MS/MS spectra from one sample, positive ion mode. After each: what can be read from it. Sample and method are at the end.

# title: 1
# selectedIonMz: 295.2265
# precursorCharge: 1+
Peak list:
m/z 295.2257 (100) <C18H31O3+ (precursor)>
m/z 277.2152 (32) <C18H29O2+ (H2O lost)>
m/z 139.0652 (7)
m/z 109.1013 (9) <C8H13+>
m/z 95.0855 (16) <C7H11+>
m/z 93.0695 (11) <C7H9+>
m/z 85.0649 (16) <C5H9O+>
m/z 81.0700 (30) <C6H9+>
m/z 76.9453 (8)
m/z 69.0702 (9) <C5H9+>
m/z 67.0547 (15) <C5H7+>
m/z 57.0703 (12) <C4H9+>
//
Ion C18H31O3+, likely [M+H]+ of C18H30O3; structure open. Class: Fatty Acyls. Estimated probability 0.79. RT = 346 s

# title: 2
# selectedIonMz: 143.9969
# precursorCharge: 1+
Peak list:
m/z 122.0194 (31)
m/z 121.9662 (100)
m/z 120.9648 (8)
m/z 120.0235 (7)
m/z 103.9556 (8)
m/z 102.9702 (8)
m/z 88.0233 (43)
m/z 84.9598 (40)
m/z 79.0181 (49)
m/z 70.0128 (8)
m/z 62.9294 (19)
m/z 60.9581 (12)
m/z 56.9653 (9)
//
No annotation. RT = 354 s

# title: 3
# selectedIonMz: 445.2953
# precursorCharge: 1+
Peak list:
m/z 272.2090 (10)
m/z 271.2054 (100) <C19H27O+>
m/z 253.1947 (71) <C19H25+>
m/z 175.1111 (5) <C12H15O+>
m/z 171.1165 (5) <C13H15+>
m/z 159.1164 (15) <C12H15+>
m/z 157.1013 (32) <C12H13+>
m/z 147.1168 (17) <C11H15+>
m/z 145.1008 (4) <C11H13+>
m/z 133.1012 (5) <C10H13+>
m/z 121.1011 (17) <C9H13+>
m/z 109.1009 (11) <C8H13+>
m/z 107.0855 (5) <C8H11+>
m/z 99.0441 (9) <C5H7O2+>
//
The ion is C27H41O5+. Class: Steroids and steroid derivatives. Estimated probability 1.00. RT = 369 s

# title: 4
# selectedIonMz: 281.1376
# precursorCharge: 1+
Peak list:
m/z 147.0651 (6) <C6H11O4+>
m/z 135.0803 (100) <C9H11O+>
m/z 129.0548 (10) <C6H9O3+>
m/z 119.0855 (6) <C9H11+>
m/z 111.0438 (10) <C6H7O2+>
m/z 107.0855 (49) <C8H11+>
m/z 99.0440 (4) <C5H7O2+>
m/z 91.0390 (8) <C3H7O3+>
m/z 85.0285 (13) <C4H5O2+>
m/z 83.0493 (12) <C5H7O+>
m/z 81.0335 (4) <C5H5O+>
m/z 69.0338 (35) <C4H5O+>
m/z 61.0288 (13) <C2H5O2+>
m/z 57.0340 (16) <C3H5O+>
m/z 55.0547 (5) <C4H7+>
//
The ion is C15H21O5+. Estimated probability 1.00. RT = 335 s.
Possible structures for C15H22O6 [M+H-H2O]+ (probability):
- Cc1ccc(C2OC(CO)C(O)C(C(O)CO)O2)cc1C: 0.27
- Cc1ccc(C2OCC(O)C(C(O)C(O)CO)O2)cc1C: 0.09
- Cc1ccc(C2OCC(O)C(C(O)C(O)CO)O2)c(C)c1: 0.07
- something else: 0.57

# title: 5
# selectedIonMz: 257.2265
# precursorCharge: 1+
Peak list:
m/z 257.2265 (100) <C19H29+ (precursor)>
m/z 201.1632 (5) <C15H21+ (C4H8 lost)>
m/z 175.1481 (18) <C13H19+ (C6H10 lost)>
m/z 173.1330 (3) <C13H17+ (C6H12 lost)>
m/z 163.1484 (4) <C12H19+ (C7H10 lost)>
m/z 161.1331 (26) <C12H17+ (C7H12 lost)>
m/z 149.1324 (15) <C11H17+>
m/z 147.1169 (23) <C11H15+>
m/z 140.0681 (15)
m/z 135.1166 (20) <C10H15+>
m/z 133.1011 (5) <C10H13+>
m/z 133.0011 (3)
m/z 123.1164 (4) <C9H15+>
m/z 121.1012 (14) <C9H13+>
m/z 109.1011 (15) <C8H13+>
m/z 107.0855 (13) <C8H11+>
m/z 105.0702 (7) <C8H9+>
m/z 95.0855 (16) <C7H11+>
m/z 93.0699 (14) <C7H9+>
m/z 83.0851 (3) <C6H11+>
m/z 81.0702 (22) <C6H9+>
m/z 67.0548 (3) <C5H7+>
//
The ion is C19H29+. Estimated probability 1.00. RT = 352 s.
Possible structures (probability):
- Androstenol, CC12C=CCC1C1CCC3CC(O)CCC3(C)C1CC2 as [M+H-H2O]+: 0.25
- Androstane-3,17-diol, CC12CCC3C(CCC4CC(O)CCC43C)C1CCC2O as [M+H-2H2O]+: 0.21
- CC12CCCC=C1CCC1C2CCC2(C)C(O)CCC12 as [M+H-H2O]+: 0.16
- CC12CCC3C(CCC4CCC(O)CC43C)C1CCC2O as [M+H-2H2O]+: 0.08
- CC12CCCC1C1CCC3CC(O)CCC3(C)C1C(O)C2 as [M+H-2H2O]+: 0.03
- something else: 0.27

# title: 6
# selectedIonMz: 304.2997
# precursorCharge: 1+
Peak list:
m/z 304.2992 (100) <C21H38N+ (precursor)>
m/z 213.2406 (3)
m/z 212.2375 (27) <C14H30N+ (C7H8 lost)>
m/z 192.8762 (3)
m/z 153.1017 (3)
m/z 139.8404 (2)
m/z 91.0542 (53) <C7H7+>
m/z 90.9766 (4)
m/z 58.0656 (22) <C3H8N+>
//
[M]+ of C21H38N: Benzododecinium, CCCCCCCCCCCC[N+](C)(C)Cc1ccccc1, or an isomer much like it. Class: Benzene and substituted derivatives. Estimated probability 0.96. RT = 375 s.
Possible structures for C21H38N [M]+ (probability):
- Benzododecinium, CCCCCCCCCCCC[N+](C)(C)Cc1ccccc1: 0.96
- something else: 0.04

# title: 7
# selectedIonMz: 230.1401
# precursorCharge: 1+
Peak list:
m/z 230.1403 (100) <C12H16N5+ (precursor)>
m/z 189.1127 (3) <C10H13N4+ (C2H3N lost)>
m/z 149.0817 (3) <C7H9N4+ (C5H7N lost)>
m/z 148.0869 (11) <C8H10N3+ (C4H6N2 lost)>
m/z 124.0871 (11) <C6H10N3+>
m/z 122.0273 (3)
m/z 80.0991 (2)
m/z 62.0605 (2)
//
The ion is C12H16N5+. Class: Diazines. Estimated probability 1.00. RT = 379 s

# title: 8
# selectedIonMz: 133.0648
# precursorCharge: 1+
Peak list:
m/z 133.0648 (100) <C9H9O+ (precursor)>
m/z 123.0803 (24)
m/z 105.0699 (71) <C8H9+ (CO lost)>
m/z 103.0543 (8) <C8H7+ (CH2O lost)>
m/z 91.0541 (6) <C7H7+ (C2H2O lost)>
m/z 89.0021 (6)
m/z 79.0545 (24) <C6H7+ (C3H2O lost)>
//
The ion is C9H9O+. Class: Benzene and substituted derivatives. Estimated probability 1.00. RT = 380 s

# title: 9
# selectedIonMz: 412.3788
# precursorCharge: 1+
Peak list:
m/z 412.3785 (97) <C25H50NO3+ (precursor)>
m/z 313.2921 (9)
m/z 312.2892 (100) <C19H38NO2+>
m/z 272.2583 (14) <C16H34NO2+>
m/z 256.2347 (9)
m/z 255.2318 (71) <C16H31O2+>
m/z 123.1166 (5) <C9H15+>
m/z 102.0913 (26) <C5H12NO+>
m/z 85.0650 (11) <C5H9O+>
m/z 62.0605 (20) <C2H8NO+>
//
Ion C25H50NO3+, likely [M+H]+ of C25H49NO3; structure open. Estimated probability 0.89. RT = 385 s.
Possible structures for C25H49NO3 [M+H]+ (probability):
- CCCCCCCCCCCCCC(=O)OCCN1C(C)(C)CC(O)CC1(C)C (in silico): 0.18
- something else: 0.82

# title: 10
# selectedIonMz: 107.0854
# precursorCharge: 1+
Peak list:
m/z 107.0854 (100) <C8H11+ (precursor)>
m/z 105.0700 (42)
m/z 91.0542 (91) <C7H7+ (CH4 lost)>
m/z 85.0068 (9)
m/z 79.0542 (19) <C6H7+ (C2H4 lost)>
m/z 65.0389 (14) <C5H5+ (C3H6 lost)>
//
The ion is C8H11+. Estimated probability 1.00. RT = 336 s

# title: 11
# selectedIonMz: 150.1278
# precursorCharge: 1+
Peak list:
m/z 150.1278 (100) <C10H16N+ (precursor)>
m/z 109.1014 (5) <C8H13+ (C2H3N lost)>
m/z 109.0767 (5)
m/z 107.0850 (4) <C8H11+ (C2H5N lost)>
m/z 105.0697 (6) <C8H9+ (C2H7N lost)>
m/z 95.0856 (17) <C7H11+ (C3H5N lost)>
m/z 95.0201 (4)
m/z 81.0695 (5) <C6H9+ (C4H7N lost)>
m/z 70.9279 (4)
//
The ion is C10H16N+. Estimated probability 0.98. RT = 383 s

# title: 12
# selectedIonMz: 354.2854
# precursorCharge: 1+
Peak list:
m/z 103.0753 (100) <C5H11O2+>
m/z 87.0440 (10) <C4H7O2+>
m/z 59.0497 (25) <C3H7O+>
//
Ion C17H40NO6+, likely [M+NH4]+ of C17H36O6; structure open. Estimated probability 0.94. RT = 344 s.
Possible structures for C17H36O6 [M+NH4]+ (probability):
- CCCCOCCOCCOCOCCOCCOCCCC: 0.42
- something else: 0.58

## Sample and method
Source: Homo sapiens
Mass spectrometer: Q Exactive
This injection: material: blood plasma; sampling clock time: 5:20; time: Visit2; clinical group: sleep deprivation; method: C18 positive mode Q Exactive; extract: methanol-water (4:1)
Data set: ONR Primary - Human-Plasma
Tags: GNPS, metabolomics, sleep, humans
Accession: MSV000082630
